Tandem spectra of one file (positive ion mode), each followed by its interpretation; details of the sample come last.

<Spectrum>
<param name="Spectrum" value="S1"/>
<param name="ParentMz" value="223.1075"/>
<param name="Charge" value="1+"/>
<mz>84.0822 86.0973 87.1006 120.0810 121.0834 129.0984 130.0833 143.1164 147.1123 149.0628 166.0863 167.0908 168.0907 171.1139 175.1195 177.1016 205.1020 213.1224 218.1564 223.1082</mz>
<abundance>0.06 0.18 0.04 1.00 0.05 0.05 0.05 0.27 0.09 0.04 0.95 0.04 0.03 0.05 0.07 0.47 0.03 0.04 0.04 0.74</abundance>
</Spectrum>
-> Glycyl-phenylalanine, NCC(=O)NC(Cc1ccccc1)C(=O)O or a close isomer (C11H14N2O3, [M+H]+). Likely class: Carboxylic acids and derivatives. (p = 0.95). RT 111 s.
Peak assignments: 223.1082 = C11H15N2O3+ precursor; 177.1016 = C10H13N2O+ loss of CH2O2; 166.0863 = C9H12NO2+ loss of C2H3NO; 120.0810 = C8H10N+ loss of C3H5NO3; 86.0973 = C5H12N+ loss of C6H3NO3
Ranked candidates for C11H14N2O3 [M+H]+: 95% Glycyl-phenylalanine, NCC(=O)NC(Cc1ccccc1)C(=O)O; 5% other

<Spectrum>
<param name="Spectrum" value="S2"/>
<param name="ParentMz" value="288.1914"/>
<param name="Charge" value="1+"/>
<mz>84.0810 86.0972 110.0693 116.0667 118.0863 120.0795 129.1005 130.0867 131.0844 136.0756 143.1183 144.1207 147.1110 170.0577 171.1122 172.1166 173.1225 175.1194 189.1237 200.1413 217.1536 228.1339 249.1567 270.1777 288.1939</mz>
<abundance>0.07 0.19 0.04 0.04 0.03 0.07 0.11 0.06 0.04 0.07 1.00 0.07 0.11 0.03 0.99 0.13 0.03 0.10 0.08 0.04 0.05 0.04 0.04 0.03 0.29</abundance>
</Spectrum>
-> Ion C13H26N3O4+, likely [M+H]+ of C13H25N3O4; structure open. (p = 0.96). RT 117 s.
Peak assignments: 288.1939 = C13H26N3O4+ precursor; 228.1339 = C10H18N3O3+ loss of C3H8O; 189.1237 = C8H17N2O3+ loss of C5H9NO; 171.1122 = C8H15N2O2+ loss of C5H11NO2; 143.1183 = C7H15N2O+ loss of C6H11NO3; 136.0756 = C8H10NO+ loss of C5H16N2O3; 130.0867 = C6H12NO2+ loss of C7H14N2O2; 86.0972 = C5H12N+; 84.0810 = C5H10N+
Ranked candidates for C13H25N3O4 [M+H]+: 6% Gly-Leu-Val, CC(C)CC(NC(=O)CN)C(=O)NC(C(=O)O)C(C)C; 4% Gly-Ile-Val, CCC(C)C(NC(=O)CN)C(=O)NC(C(=O)O)C(C)C; 90% other

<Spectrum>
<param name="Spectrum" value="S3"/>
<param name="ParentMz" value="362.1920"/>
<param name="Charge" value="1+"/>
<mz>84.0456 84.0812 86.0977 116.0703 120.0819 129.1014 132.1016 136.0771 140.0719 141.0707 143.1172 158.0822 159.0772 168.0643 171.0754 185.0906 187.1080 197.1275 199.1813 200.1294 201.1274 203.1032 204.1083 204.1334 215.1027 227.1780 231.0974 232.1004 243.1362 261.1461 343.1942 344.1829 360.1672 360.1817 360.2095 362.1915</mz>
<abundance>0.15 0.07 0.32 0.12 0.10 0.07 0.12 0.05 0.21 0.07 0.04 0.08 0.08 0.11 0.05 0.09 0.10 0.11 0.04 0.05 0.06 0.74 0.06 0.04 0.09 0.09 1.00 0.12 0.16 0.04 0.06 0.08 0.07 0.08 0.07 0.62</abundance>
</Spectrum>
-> Ion C15H28N3O7+, likely [M+H]+ of C15H27N3O7; structure open. (p = 0.95). RT 120 s.
Peak assignments: 362.1915 = C15H28N3O7+ precursor; 344.1829 = C15H26N3O6+ loss of H2O; 261.1461 = C11H21N2O5+ loss of C4H7NO2; 243.1362 = C14H17N3O+•; 231.0974 = C9H15N2O5+ loss of C6H13NO2; 215.1027 = C9H15N2O4+ loss of C6H13NO3; 203.1032 = C8H15N2O4+ loss of C7H13NO3; 201.1274 = C14H17O+ loss of CH11N3O6; 200.1294 = C10H18NO3+ loss of C5H10N2O4; 199.1813 = C11H23N2O+ loss of C4H5NO6; 187.1080 = C8H15N2O3+ loss of C7H13NO4; 159.0772 = C6H11N2O3+; 158.0822 = C7H12NO3+; 143.1172 = C7H15N2O+; 141.0707 = C11H9+; 132.1016 = C6H14NO2+; 120.0819 = C8H10N+; 116.0703 = C5H10NO2+; 84.0812 = C5H10N+

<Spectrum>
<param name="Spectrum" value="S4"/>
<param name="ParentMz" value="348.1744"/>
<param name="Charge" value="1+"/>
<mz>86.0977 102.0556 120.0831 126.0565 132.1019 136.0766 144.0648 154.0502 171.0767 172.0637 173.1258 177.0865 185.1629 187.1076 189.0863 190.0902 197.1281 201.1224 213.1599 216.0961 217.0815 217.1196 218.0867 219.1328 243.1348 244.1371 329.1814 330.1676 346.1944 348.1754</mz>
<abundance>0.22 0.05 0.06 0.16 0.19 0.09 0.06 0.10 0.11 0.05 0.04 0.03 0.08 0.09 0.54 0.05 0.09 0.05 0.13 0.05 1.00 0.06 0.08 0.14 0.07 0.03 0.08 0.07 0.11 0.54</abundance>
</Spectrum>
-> Ion C14H26N3O7+, likely [M+H]+ of C14H25N3O7; structure open. (p = 0.98). RT 110 s.
Peak assignments: 348.1754 = C14H26N3O7+ precursor; 330.1676 = C14H24N3O6+ loss of H2O; 243.1348 = C11H19N2O4+ loss of C3H7NO3; 217.1196 = C9H17N2O4+ loss of C5H9NO3; 217.0815 = C8H13N2O5+ loss of C6H13NO2; 213.1599 = C11H21N2O2+ loss of C3H5NO5; 197.1281 = C10H17N2O2+ loss of C4H9NO5; 189.0863 = C7H13N2O4+ loss of C7H13NO3; 187.1076 = C8H15N2O3+ loss of C6H11NO4; 171.0767 = C7H11N2O3+ loss of C7H15NO4; 154.0502 = C7H8NO3+ loss of C7H18N2O4; 144.0648 = C6H10NO3+; 136.0766 = C8H10NO+; 132.1019 = C6H14NO2+; 102.0556 = C4H8NO2+

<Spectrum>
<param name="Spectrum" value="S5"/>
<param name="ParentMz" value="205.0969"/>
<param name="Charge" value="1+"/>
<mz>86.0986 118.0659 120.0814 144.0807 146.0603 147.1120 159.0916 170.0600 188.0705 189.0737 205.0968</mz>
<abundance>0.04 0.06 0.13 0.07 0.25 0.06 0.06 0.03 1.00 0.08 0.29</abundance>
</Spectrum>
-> Putatively Tryptophan (C11H12N2O2, [M+H]+): NC(Cc1c[nH]c2ccccc12)C(=O)O Alternative with the same formula: O=C(O)CNCc1c[nH]c2ccccc12. RT 114 s.
Peak assignments: 205.0968 = C11H13N2O2+ precursor; 188.0705 = C11H10NO2+ loss of NH3; 170.0600 = C11H8NO+ loss of H2O + NH3; 159.0916 = C10H11N2+ loss of CH2O2; 146.0603 = C9H8NO+ loss of C2H5NO; 144.0807 = C10H10N+ loss of CH3NO2; 118.0659 = C8H8N+ loss of C3H5NO2

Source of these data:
Organism or sample type: Mus musculus
Instrument: maXis
Material: feces
Health: obese only
Method: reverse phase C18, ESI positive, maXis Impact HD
Strain: C57Bl/6
Antibiotics: none
Genotype: wild type
Time: 6 months
Treatment: high-fat diet
Extract: ethanol-water (9:1)
Study: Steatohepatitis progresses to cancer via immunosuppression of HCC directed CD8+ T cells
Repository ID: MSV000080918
